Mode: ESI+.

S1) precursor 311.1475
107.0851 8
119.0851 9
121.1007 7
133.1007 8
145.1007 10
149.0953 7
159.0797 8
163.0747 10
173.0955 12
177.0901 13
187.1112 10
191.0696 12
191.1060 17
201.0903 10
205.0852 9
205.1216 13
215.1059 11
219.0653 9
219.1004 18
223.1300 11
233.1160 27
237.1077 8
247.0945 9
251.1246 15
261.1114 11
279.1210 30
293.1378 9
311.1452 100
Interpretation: Unassigned. It comes off at 479 s.

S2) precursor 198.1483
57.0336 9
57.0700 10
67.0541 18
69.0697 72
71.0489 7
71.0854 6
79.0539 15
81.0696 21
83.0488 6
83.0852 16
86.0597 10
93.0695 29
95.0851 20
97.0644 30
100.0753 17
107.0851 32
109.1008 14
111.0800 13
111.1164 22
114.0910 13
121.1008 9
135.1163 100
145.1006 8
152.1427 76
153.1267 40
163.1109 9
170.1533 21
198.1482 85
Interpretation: Ion formula C11H20NO2+; adduct and structure open. It comes off at 479 s.
Peak formulas, by exact mass: 57.0336 C3H5O+ (C8H15NO lost); 57.0700 C4H9+ (C7H11NO2 lost); 67.0541 C5H7+ (C6H13NO2 lost); 69.0697 C5H9+ (C6H11NO2 lost); 71.0489 C4H7O+ (C7H13NO lost); 71.0854 C5H11+ (C6H9NO2 lost); 79.0539 C6H7+ (C5H13NO2 lost); 81.0696 C6H9+ (C5H11NO2 lost); 83.0488 C5H7O+ (C6H13NO lost); 83.0852 C6H11+ (C5H9NO2 lost); 86.0597 C4H8NO+ (C7H12O lost); 93.0695 C7H9+ (C4H11NO2 lost); 95.0851 C7H11+ (C4H9NO2 lost); 97.0644 C6H9O+ (C5H11NO lost); 100.0753 C5H10NO+ (C6H10O lost); 107.0851 C8H11+ (C3H9NO2 lost); 109.1008 C8H13+ (C3H7NO2 lost); 111.0800 C7H11O+ (C4H9NO lost); 111.1164 C8H15+ (C3H5NO2 lost); 114.0910 C6H12NO+ (C5H8O lost); 121.1008 C9H13+ (C2H7NO2 lost); 135.1163 C10H15+ (CH5NO2 lost); 145.1006 C11H13+ (2 H2O + NH3 lost); 152.1427 C10H18N+ (CH2O2 lost); 153.1267 C10H17O+ (CH3NO lost); 163.1109 C11H15O+ (H2O + NH3 lost); 170.1533 C10H20NO+ (CO lost); 198.1482 C11H20NO2+ precursor

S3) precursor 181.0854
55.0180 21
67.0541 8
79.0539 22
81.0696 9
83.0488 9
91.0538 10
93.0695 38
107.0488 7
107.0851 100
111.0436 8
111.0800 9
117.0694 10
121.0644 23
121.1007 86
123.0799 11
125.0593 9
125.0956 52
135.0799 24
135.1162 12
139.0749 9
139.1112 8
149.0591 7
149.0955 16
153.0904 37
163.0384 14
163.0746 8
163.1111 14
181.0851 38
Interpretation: Ion formula C10H13O3+; adduct and structure open. It comes off at 480 s.
Peak formulas, by exact mass: 55.0180 C3H3O+ (C7H10O2 lost); 67.0541 C5H7+ (C5H6O3 lost); 79.0539 C6H7+ (C4H6O3 lost); 81.0696 C6H9+ (C4H4O3 lost); 83.0488 C5H7O+ (C5H6O2 lost); 91.0538 C7H7+ (C3H6O3 lost); 93.0695 C7H9+ (C3H4O3 lost); 107.0488 C7H7O+ (C3H6O2 lost); 107.0851 C8H11+ (C2H2O3 lost); 111.0436 C6H7O2+ (C4H6O lost); 111.0800 C7H11O+ (C3H2O2 lost); 117.0694 C9H9+ (CH2O2 + H2O lost); 121.0644 C8H9O+ (C2H4O2 lost); 123.0799 C8H11O+ (C2H2O2 lost); 125.0593 C7H9O2+ (C3H4O lost); 125.0956 C8H13O+ (C2O2 lost); 135.0799 C9H11O+ (CH2O2 lost); 139.0749 C8H11O2+ (C2H2O lost); 149.0591 C9H9O2+ (CH4O lost); 153.0904 C9H13O2+ (CO lost); 163.0746 C10H11O2+ (H2O lost); 181.0851 C10H13O3+ precursor

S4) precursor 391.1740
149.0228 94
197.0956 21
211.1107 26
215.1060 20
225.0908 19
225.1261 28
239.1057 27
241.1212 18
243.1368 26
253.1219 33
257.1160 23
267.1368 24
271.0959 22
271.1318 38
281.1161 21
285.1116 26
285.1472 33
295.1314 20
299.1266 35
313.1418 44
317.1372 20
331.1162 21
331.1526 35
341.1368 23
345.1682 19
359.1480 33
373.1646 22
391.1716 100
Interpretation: Unknown. It comes off at 480 s.

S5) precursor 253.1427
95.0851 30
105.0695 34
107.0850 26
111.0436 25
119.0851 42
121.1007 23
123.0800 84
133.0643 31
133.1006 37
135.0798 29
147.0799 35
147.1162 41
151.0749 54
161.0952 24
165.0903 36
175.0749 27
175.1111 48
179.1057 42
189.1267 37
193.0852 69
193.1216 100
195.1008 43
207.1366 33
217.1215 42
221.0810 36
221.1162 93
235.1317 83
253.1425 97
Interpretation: C14H21O4+; most likely C14H20O4 as [M+H]+. No structure assigned. It comes off at 481 s.
Peak formulas, by exact mass: 95.0851 C7H11+ (C7H10O4 lost); 105.0695 C8H9+ (C6H12O4 lost); 107.0850 C8H11+ (C6H10O4 lost); 111.0436 C6H7O2+ (C8H14O2 lost); 119.0851 C9H11+ (C5H10O4 lost); 121.1007 C9H13+ (C5H8O4 lost); 123.0800 C8H11O+ (C6H10O3 lost); 133.0643 C9H9O+ (C5H12O3 lost); 133.1006 C10H13+ (C4H8O4 lost); 135.0798 C9H11O+ (C5H10O3 lost); 147.0799 C10H11O+ (C4H10O3 lost); 147.1162 C11H15+ (C3H6O4 lost); 151.0749 C9H11O2+ (C5H10O2 lost); 161.0952 C11H13O+ (C3H8O3 lost); 165.0903 C10H13O2+ (C4H8O2 lost); 175.0749 C11H11O2+ (C3H10O2 lost); 175.1111 C12H15O+ (C2H6O3 lost); 179.1057 C11H15O2+ (C3H6O2 lost); 189.1267 C13H17O+ (CH2O2 + H2O lost); 193.0852 C11H13O3+ (C3H8O lost); 193.1216 C12H17O2+ (C2H4O2 lost); 195.1008 C11H15O3+ (C3H6O lost); 207.1366 C13H19O2+ (CH2O2 lost); 217.1215 C14H17O2+ (2 H2O lost); 221.1162 C13H17O3+ (CH4O lost); 235.1317 C14H19O3+ (H2O lost); 253.1425 C14H21O4+ precursor

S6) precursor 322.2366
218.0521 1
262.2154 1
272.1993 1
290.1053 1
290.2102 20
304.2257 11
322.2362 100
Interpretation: C19H32NO3+; most likely C19H31NO3 as [M+H]+. No structure assigned. It comes off at 483 s.
Peak formulas, by exact mass: 262.2154 C17H28NO+ (C2H4O2 lost); 272.1993 C18H26NO+ (CH6O2 lost); 290.2102 C18H28NO2+ (CH4O lost); 304.2257 C19H30NO2+ (H2O lost); 322.2362 C19H32NO3+ precursor

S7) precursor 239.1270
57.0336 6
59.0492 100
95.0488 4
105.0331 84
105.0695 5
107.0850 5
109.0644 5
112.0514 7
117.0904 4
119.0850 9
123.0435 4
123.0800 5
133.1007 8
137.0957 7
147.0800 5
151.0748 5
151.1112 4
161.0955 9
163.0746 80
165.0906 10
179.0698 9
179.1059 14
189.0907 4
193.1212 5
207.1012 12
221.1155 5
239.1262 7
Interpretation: C13H19O4+; most likely C13H18O4 as [M+H]+. No structure assigned. It comes off at 484 s.
Peak formulas, by exact mass: 57.0336 C3H5O+ (C10H14O3 lost); 59.0492 C3H7O+ (C10H12O3 lost); 95.0488 C6H7O+ (C7H12O3 lost); 105.0331 C7H5O+ (C6H14O3 lost); 105.0695 C8H9+ (C5H10O4 lost); 107.0850 C8H11+ (C5H8O4 lost); 109.0644 C7H9O+ (C6H10O3 lost); 117.0904 C6H13O2+ (C7H6O2 lost); 119.0850 C9H11+ (C4H8O4 lost); 123.0435 C7H7O2+ (C6H12O2 lost); 123.0800 C8H11O+ (C5H8O3 lost); 133.1007 C10H13+ (C3H6O4 lost); 137.0957 C9H13O+ (C4H6O3 lost); 147.0800 C10H11O+ (C3H8O3 lost); 151.0748 C9H11O2+ (C4H8O2 lost); 151.1112 C10H15O+ (C3H4O3 lost); 161.0955 C11H13O+ (C2H6O3 lost); 163.0746 C10H11O2+ (C3H8O2 lost); 165.0906 C10H13O2+ (C3H6O2 lost); 179.0698 C10H11O3+ (C3H8O lost); 179.1059 C11H15O2+ (C2H4O2 lost); 189.0907 C12H13O2+ (CH6O2 lost); 193.1212 C12H17O2+ (CH2O2 lost); 207.1012 C12H15O3+ (CH4O lost); 239.1262 C13H19O4+ precursor

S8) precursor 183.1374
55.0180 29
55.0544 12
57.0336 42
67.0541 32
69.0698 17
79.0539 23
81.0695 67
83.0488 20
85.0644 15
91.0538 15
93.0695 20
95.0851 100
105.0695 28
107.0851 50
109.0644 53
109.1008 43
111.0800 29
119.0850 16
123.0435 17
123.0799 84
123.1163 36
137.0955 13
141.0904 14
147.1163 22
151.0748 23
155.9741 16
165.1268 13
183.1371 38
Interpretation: C11H19O2+; most likely C11H18O2 as [M+H]+. No structure assigned. It comes off at 485 s.
Peak formulas, by exact mass: 55.0180 C3H3O+ (C8H16O lost); 55.0544 C4H7+ (C7H12O2 lost); 57.0336 C3H5O+ (C8H14O lost); 67.0541 C5H7+ (C6H12O2 lost); 69.0698 C5H9+ (C6H10O2 lost); 79.0539 C6H7+ (C5H12O2 lost); 81.0695 C6H9+ (C5H10O2 lost); 83.0488 C5H7O+ (C6H12O lost); 85.0644 C5H9O+ (C6H10O lost); 91.0538 C7H7+ (C4H12O2 lost); 93.0695 C7H9+ (C4H10O2 lost); 95.0851 C7H11+ (C4H8O2 lost); 105.0695 C8H9+ (C3H10O2 lost); 107.0851 C8H11+ (C3H8O2 lost); 109.0644 C7H9O+ (C4H10O lost); 109.1008 C8H13+ (C3H6O2 lost); 111.0800 C7H11O+ (C4H8O lost); 119.0850 C9H11+ (C2H8O2 lost); 123.0799 C8H11O+ (C3H8O lost); 123.1163 C9H15+ (C2H4O2 lost); 137.0955 C9H13O+ (C2H6O lost); 141.0904 C8H13O2+ (C3H6 lost); 147.1163 C11H15+ (2 H2O lost); 165.1268 C11H17O+ (H2O lost); 183.1371 C11H19O2+ precursor

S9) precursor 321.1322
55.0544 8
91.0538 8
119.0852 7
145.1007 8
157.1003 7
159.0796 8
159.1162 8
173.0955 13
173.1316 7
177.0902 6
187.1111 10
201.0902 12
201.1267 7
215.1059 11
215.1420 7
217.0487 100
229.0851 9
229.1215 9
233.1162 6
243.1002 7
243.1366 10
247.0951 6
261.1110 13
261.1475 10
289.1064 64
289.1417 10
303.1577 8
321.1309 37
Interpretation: C17H21O6+; most likely C17H20O6 as [M+H]+. No structure assigned. It comes off at 485 s.
Peak formulas, by exact mass: 55.0544 C4H7+; 91.0538 C7H7+; 119.0852 C9H11+; 145.1007 C11H13+ (C6H8O6 lost); 157.1003 C12H13+ (C5H8O6 lost); 159.0796 C11H11O+ (C6H10O5 lost); 159.1162 C12H15+ (C5H6O6 lost); 173.0955 C12H13O+ (C5H8O5 lost); 173.1316 C13H17+ (C4H4O6 lost); 177.0902 C11H13O2+ (C6H8O4 lost); 187.1111 C13H15O+ (C4H6O5 lost); 201.0902 C13H13O2+ (C4H8O4 lost); 201.1267 C14H17O+ (C3H4O5 lost); 215.1059 C14H15O2+ (C3H6O4 lost); 215.1420 C15H19O+ (C2H2O5 lost); 217.0487 C12H9O4+ (C5H12O2 lost); 229.0851 C14H13O3+ (C3H8O3 lost); 229.1215 C15H17O2+ (C2H4O4 lost); 233.1162 C14H17O3+ (C3H4O3 lost); 243.1002 C15H15O3+ (C2H6O3 lost); 243.1366 C16H19O2+ (CH2O4 lost); 247.0951 C14H15O4+ (C3H6O2 lost); 261.1110 C15H17O4+ (C2H4O2 lost); 289.1064 C16H17O5+ (CH4O lost); 321.1309 C17H21O6+ precursor

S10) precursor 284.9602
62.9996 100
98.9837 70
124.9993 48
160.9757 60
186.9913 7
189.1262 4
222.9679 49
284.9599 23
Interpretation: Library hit: Tris(2-chloroethyl) phosphate; C6H12Cl3O4P; [M+H]+; O=P(OCCCl)(OCCCl)OCCCl. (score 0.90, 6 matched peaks). It comes off at 485 s.

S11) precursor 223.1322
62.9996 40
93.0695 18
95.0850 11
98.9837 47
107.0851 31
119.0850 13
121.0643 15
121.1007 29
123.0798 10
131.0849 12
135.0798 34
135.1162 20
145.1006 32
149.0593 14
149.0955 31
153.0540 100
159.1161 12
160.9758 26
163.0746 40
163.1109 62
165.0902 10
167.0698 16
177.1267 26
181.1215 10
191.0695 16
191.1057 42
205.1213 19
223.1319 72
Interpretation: Ion formula C13H19O3+; adduct and structure open. Possibly formed in the source. It comes off at 485 s.
Peak formulas, by exact mass: 93.0695 C7H9+ (C6H10O3 lost); 95.0850 C7H11+ (C6H8O3 lost); 107.0851 C8H11+ (C5H8O3 lost); 119.0850 C9H11+ (C4H8O3 lost); 121.0643 C8H9O+ (C5H10O2 lost); 121.1007 C9H13+ (C4H6O3 lost); 123.0798 C8H11O+ (C5H8O2 lost); 131.0849 C10H11+ (C3H8O3 lost); 135.0798 C9H11O+ (C4H8O2 lost); 135.1162 C10H15+ (C3H4O3 lost); 145.1006 C11H13+ (C2H6O3 lost); 149.0593 C9H9O2+ (C4H10O lost); 149.0955 C10H13O+ (C3H6O2 lost); 153.0540 C8H9O3+ (C5H10 lost); 159.1161 C12H15+ (CH2O2 + H2O lost); 163.0746 C10H11O2+ (C3H8O lost); 163.1109 C11H15O+ (C2H4O2 lost); 165.0902 C10H13O2+ (C3H6O lost); 167.0698 C9H11O3+ (C4H8 lost); 177.1267 C12H17O+ (CH2O2 lost); 181.1215 C11H17O2+ (C2H2O lost); 191.1057 C12H15O2+ (CH4O lost); 205.1213 C13H17O2+ (H2O lost); 223.1319 C13H19O3+ precursor

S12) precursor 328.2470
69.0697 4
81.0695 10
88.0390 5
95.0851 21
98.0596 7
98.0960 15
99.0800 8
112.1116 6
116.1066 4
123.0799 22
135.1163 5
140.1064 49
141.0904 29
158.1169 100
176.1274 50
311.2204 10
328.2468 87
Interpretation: [M+H]+ of C18H33NO4; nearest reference CC(C)CC1NC(=O)CCCCCCCC(C)OC(=O)CC1O, or a close isomer. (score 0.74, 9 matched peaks). It comes off at 486 s.
Peak formulas, by exact mass: 112.1116 C7H14N+; 116.1066 C6H14NO+; 123.0799 C8H11O+; 135.1163 C10H15+ (C8H19NO4 lost); 140.1064 C8H14NO+ (C10H20O3 lost); 158.1169 C8H16NO2+ (C10H18O2 lost); 176.1274 C8H18NO3+ (C10H16O lost); 328.2468 C18H34NO4+ precursor

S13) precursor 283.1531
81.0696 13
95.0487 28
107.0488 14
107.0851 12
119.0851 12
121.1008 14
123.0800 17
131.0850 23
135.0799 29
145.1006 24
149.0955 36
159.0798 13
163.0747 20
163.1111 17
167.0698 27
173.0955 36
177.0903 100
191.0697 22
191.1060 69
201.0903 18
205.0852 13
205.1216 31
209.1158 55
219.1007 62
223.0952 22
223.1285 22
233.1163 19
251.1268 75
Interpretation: C15H23O5+; most likely C15H22O5 as [M+H]+. No structure assigned. It comes off at 488 s.
Peak formulas, by exact mass: 81.0696 C6H9+; 95.0487 C6H7O+ (C9H16O4 lost); 107.0488 C7H7O+ (C8H16O4 lost); 107.0851 C8H11+ (C7H12O5 lost); 119.0851 C9H11+ (C6H12O5 lost); 121.1008 C9H13+ (C6H10O5 lost); 123.0800 C8H11O+ (C7H12O4 lost); 131.0850 C10H11+ (C5H12O5 lost); 135.0799 C9H11O+ (C6H12O4 lost); 145.1006 C11H13+ (C4H10O5 lost); 149.0955 C10H13O+ (C5H10O4 lost); 163.0747 C10H11O2+ (C5H12O3 lost); 163.1111 C11H15O+ (C4H8O4 lost); 167.0698 C9H11O3+ (C6H12O2 lost); 173.0955 C12H13O+ (C3H10O4 lost); 177.0903 C11H13O2+ (C4H10O3 lost); 191.1060 C12H15O2+ (C3H8O3 lost); 201.0903 C13H13O2+ (C2H10O3 lost); 205.0852 C12H13O3+ (C3H10O2 lost); 205.1216 C13H17O2+ (C2H6O3 lost); 209.1158 C12H17O3+ (C3H6O2 lost); 219.1007 C13H15O3+ (C2H8O2 lost); 223.0952 C12H15O4+ (C3H8O lost); 233.1163 C14H17O3+ (CH6O2 lost); 251.1268 C14H19O4+ (CH4O lost)

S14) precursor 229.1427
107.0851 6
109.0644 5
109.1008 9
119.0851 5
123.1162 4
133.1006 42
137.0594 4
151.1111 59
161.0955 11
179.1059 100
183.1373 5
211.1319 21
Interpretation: Ion formula C12H21O4+; adduct and structure open. It comes off at 488 s.
Peak formulas, by exact mass: 107.0851 C8H11+ (C4H10O4 lost); 109.0644 C7H9O+ (C5H12O3 lost); 109.1008 C8H13+ (C4H8O4 lost); 119.0851 C9H11+ (C3H10O4 lost); 123.1162 C9H15+ (C3H6O4 lost); 133.1006 C10H13+ (C2H8O4 lost); 151.1111 C10H15O+ (C2H6O3 lost); 161.0955 C11H13O+ (CH8O3 lost); 179.1059 C11H15O2+ (CH6O2 lost); 183.1373 C11H19O2+ (CH2O2 lost); 211.1319 C12H19O3+ (H2O lost)

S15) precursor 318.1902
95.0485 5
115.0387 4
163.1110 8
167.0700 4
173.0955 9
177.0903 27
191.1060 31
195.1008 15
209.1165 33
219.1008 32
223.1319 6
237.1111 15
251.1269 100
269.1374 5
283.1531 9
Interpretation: C15H28NO6+; most likely C15H24O6 as [M+NH4]+. No structure assigned. It comes off at 488 s.
Peak formulas, by exact mass: 95.0485 C6H7O+; 115.0387 C5H7O3+; 163.1110 C11H15O+ (C4H13NO5 lost); 167.0700 C9H11O3+ (C6H17NO3 lost); 173.0955 C12H13O+ (C3H15NO5 lost); 191.1060 C12H15O2+ (C3H13NO4 lost); 209.1165 C12H17O3+ (C3H11NO3 lost); 219.1008 C13H15O3+ (C2H13NO3 lost); 223.1319 C13H19O3+ (C2H9NO3 lost); 237.1111 C13H17O4+ (C2H11NO2 lost); 251.1269 C14H19O4+ (CH9NO2 lost); 269.1374 C14H21O5+ (CH7NO lost); 283.1531 C15H23O5+ (H2O + NH3 lost)

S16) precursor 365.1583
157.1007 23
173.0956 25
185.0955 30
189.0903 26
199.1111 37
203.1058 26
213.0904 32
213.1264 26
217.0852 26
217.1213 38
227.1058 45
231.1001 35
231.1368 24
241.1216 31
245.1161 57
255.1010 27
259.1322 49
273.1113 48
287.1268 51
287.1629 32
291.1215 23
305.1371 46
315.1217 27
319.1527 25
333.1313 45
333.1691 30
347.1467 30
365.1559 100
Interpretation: No confident match or formula. It comes off at 489 s.

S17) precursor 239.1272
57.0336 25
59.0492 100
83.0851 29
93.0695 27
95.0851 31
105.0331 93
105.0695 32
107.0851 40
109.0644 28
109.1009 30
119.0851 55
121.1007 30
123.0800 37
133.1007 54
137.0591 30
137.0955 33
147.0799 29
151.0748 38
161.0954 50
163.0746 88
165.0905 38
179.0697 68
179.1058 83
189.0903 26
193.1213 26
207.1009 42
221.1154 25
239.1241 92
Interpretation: Unknown. It comes off at 490 s.

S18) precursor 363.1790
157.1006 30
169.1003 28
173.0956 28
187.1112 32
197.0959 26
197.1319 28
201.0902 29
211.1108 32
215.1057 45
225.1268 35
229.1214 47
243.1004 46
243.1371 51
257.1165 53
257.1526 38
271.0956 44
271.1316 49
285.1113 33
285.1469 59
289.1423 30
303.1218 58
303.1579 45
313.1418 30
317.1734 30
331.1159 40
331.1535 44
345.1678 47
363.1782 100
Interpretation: C20H27O6+; most likely C20H26O6 as [M+H]+. No structure assigned. It comes off at 491 s.
Peak formulas, by exact mass: 157.1006 C12H13+; 169.1003 C13H13+ (C7H14O6 lost); 173.0956 C12H13O+ (C8H14O5 lost); 187.1112 C13H15O+ (C7H12O5 lost); 197.0959 C14H13O+ (C6H14O5 lost); 197.1319 C15H17+ (C5H10O6 lost); 201.0902 C13H13O2+ (C7H14O4 lost); 211.1108 C15H15O+ (C5H12O5 lost); 215.1057 C14H15O2+ (C6H12O4 lost); 225.1268 C16H17O+ (C4H10O5 lost); 229.1214 C15H17O2+ (C5H10O4 lost); 243.1004 C15H15O3+ (C5H12O3 lost); 243.1371 C16H19O2+ (C4H8O4 lost); 257.1165 C16H17O3+ (C4H10O3 lost); 257.1526 C17H21O2+ (C3H6O4 lost); 271.1316 C17H19O3+ (C3H8O3 lost); 285.1113 C17H17O4+ (C3H10O2 lost); 285.1469 C18H21O3+ (C2H6O3 lost); 289.1423 C17H21O4+ (C3H6O2 lost); 303.1218 C17H19O5+ (C3H8O lost); 303.1579 C18H23O4+ (C2H4O2 lost); 313.1418 C19H21O4+ (CH6O2 lost); 317.1734 C19H25O4+ (CH2O2 lost); 331.1535 C19H23O5+ (CH4O lost); 345.1678 C20H25O5+ (H2O lost); 363.1782 C20H27O6+ precursor

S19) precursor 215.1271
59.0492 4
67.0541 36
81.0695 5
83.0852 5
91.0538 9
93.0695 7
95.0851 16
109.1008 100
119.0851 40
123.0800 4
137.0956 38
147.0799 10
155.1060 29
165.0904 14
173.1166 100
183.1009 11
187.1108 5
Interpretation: Ion formula C11H19O4+; adduct and structure open. It comes off at 492 s.
Peak formulas, by exact mass: 59.0492 C3H7O+ (C8H12O3 lost); 67.0541 C5H7+ (C6H12O4 lost); 81.0695 C6H9+ (C5H10O4 lost); 83.0852 C6H11+ (C5H8O4 lost); 91.0538 C7H7+ (C4H12O4 lost); 93.0695 C7H9+ (C4H10O4 lost); 95.0851 C7H11+ (C4H8O4 lost); 109.1008 C8H13+ (C3H6O4 lost); 119.0851 C9H11+ (C2H8O4 lost); 123.0800 C8H11O+ (C3H8O3 lost); 137.0956 C9H13O+ (C2H6O3 lost); 147.0799 C10H11O+ (CH8O3 lost); 155.1060 C9H15O2+ (C2H4O2 lost); 165.0904 C10H13O2+ (CH6O2 lost); 173.1166 C9H17O3+ (C2H2O lost); 183.1009 C10H15O3+ (CH4O lost)

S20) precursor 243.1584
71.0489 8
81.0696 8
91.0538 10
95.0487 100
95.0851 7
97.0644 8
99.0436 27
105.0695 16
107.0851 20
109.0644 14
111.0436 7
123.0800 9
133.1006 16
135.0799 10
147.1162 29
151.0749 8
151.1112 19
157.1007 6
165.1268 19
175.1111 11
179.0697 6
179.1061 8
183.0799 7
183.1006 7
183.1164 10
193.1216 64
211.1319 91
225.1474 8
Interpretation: Ion formula C13H23O4+; adduct and structure open. It comes off at 494 s.
Peak formulas, by exact mass: 71.0489 C4H7O+ (C9H16O3 lost); 81.0696 C6H9+ (C7H14O4 lost); 91.0538 C7H7+ (C6H16O4 lost); 95.0487 C6H7O+ (C7H16O3 lost); 95.0851 C7H11+ (C6H12O4 lost); 97.0644 C6H9O+ (C7H14O3 lost); 99.0436 C5H7O2+ (C8H16O2 lost); 105.0695 C8H9+ (C5H14O4 lost); 107.0851 C8H11+ (C5H12O4 lost); 109.0644 C7H9O+ (C6H14O3 lost); 111.0436 C6H7O2+ (C7H16O2 lost); 123.0800 C8H11O+ (C5H12O3 lost); 133.1006 C10H13+ (C3H10O4 lost); 147.1162 C11H15+ (C2H8O4 lost); 151.1112 C10H15O+ (C3H8O3 lost); 157.1007 C12H13+ (CH10O4 lost); 165.1268 C11H17O+ (C2H6O3 lost); 175.1111 C12H15O+ (CH8O3 lost); 179.1061 C11H15O2+ (C2H8O2 lost); 183.1006 C10H15O3+ (C3H8O lost); 193.1216 C12H17O2+ (CH6O2 lost); 211.1319 C12H19O3+ (CH4O lost); 225.1474 C13H21O3+ (H2O lost)

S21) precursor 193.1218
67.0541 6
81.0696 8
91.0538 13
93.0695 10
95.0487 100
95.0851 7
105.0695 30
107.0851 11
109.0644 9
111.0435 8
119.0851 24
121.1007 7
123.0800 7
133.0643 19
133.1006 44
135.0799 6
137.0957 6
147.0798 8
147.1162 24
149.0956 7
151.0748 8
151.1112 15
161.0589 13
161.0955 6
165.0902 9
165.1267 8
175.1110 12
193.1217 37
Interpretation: Ion formula C12H17O2+; adduct and structure open. It comes off at 494 s.
Peak formulas, by exact mass: 67.0541 C5H7+ (C7H10O2 lost); 81.0696 C6H9+ (C6H8O2 lost); 91.0538 C7H7+ (C5H10O2 lost); 93.0695 C7H9+ (C5H8O2 lost); 95.0487 C6H7O+ (C6H10O lost); 95.0851 C7H11+ (C5H6O2 lost); 105.0695 C8H9+ (C4H8O2 lost); 107.0851 C8H11+ (C4H6O2 lost); 109.0644 C7H9O+ (C5H8O lost); 111.0435 C6H7O2+ (C6H10 lost); 119.0851 C9H11+ (C3H6O2 lost); 121.1007 C9H13+ (C3H4O2 lost); 123.0800 C8H11O+ (C4H6O lost); 133.0643 C9H9O+ (C3H8O lost); 133.1006 C10H13+ (C2H4O2 lost); 135.0799 C9H11O+ (C3H6O lost); 137.0957 C9H13O+ (C3H4O lost); 147.0798 C10H11O+ (C2H6O lost); 147.1162 C11H15+ (CH2O2 lost); 149.0956 C10H13O+ (C2H4O lost); 151.0748 C9H11O2+ (C3H6 lost); 151.1112 C10H15O+ (C2H2O lost); 161.0955 C11H13O+ (CH4O lost); 165.0902 C10H13O2+ (C2H4 lost); 165.1267 C11H17O+ (CO lost); 175.1110 C12H15O+ (H2O lost); 193.1217 C12H17O2+ precursor

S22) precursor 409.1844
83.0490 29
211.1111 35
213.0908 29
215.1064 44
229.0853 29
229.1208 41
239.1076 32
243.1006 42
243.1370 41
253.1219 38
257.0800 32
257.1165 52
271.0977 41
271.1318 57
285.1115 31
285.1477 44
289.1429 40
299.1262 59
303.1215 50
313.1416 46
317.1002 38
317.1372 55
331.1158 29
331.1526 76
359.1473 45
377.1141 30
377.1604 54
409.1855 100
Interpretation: C21H29O8+; most likely C21H28O8 as [M+H]+. No structure assigned. It comes off at 494 s.
Peak formulas, by exact mass: 83.0490 C5H7O+; 211.1111 C15H15O+ (C6H14O7 lost); 213.0908 C14H13O2+ (C7H16O6 lost); 215.1064 C14H15O2+ (C7H14O6 lost); 229.0853 C14H13O3+ (C7H16O5 lost); 229.1208 C15H17O2+ (C6H12O6 lost); 243.1006 C15H15O3+ (C6H14O5 lost); 243.1370 C16H19O2+ (C5H10O6 lost); 257.1165 C16H17O3+ (C5H12O5 lost); 271.1318 C17H19O3+ (C4H10O5 lost); 285.1477 C18H21O3+ (C3H8O5 lost); 289.1429 C17H21O4+ (C4H8O4 lost); 299.1262 C18H19O4+ (C3H10O4 lost); 303.1215 C17H19O5+ (C4H10O3 lost); 313.1416 C19H21O4+ (C2H8O4 lost); 317.1372 C18H21O5+ (C3H8O3 lost); 331.1158 C18H19O6+ (C3H10O2 lost); 331.1526 C19H23O5+ (C2H6O3 lost); 359.1473 C20H23O6+ (CH6O2 lost); 409.1855 C21H29O8+ precursor

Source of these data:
Source given for the study: environmental samples
Preparation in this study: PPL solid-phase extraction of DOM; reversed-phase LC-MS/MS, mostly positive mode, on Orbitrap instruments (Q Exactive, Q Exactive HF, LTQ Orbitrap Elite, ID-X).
Method: laboratory 16
Material: algae extract 45% in marine DOM
Extract: PPL solid-phase extraction
Project: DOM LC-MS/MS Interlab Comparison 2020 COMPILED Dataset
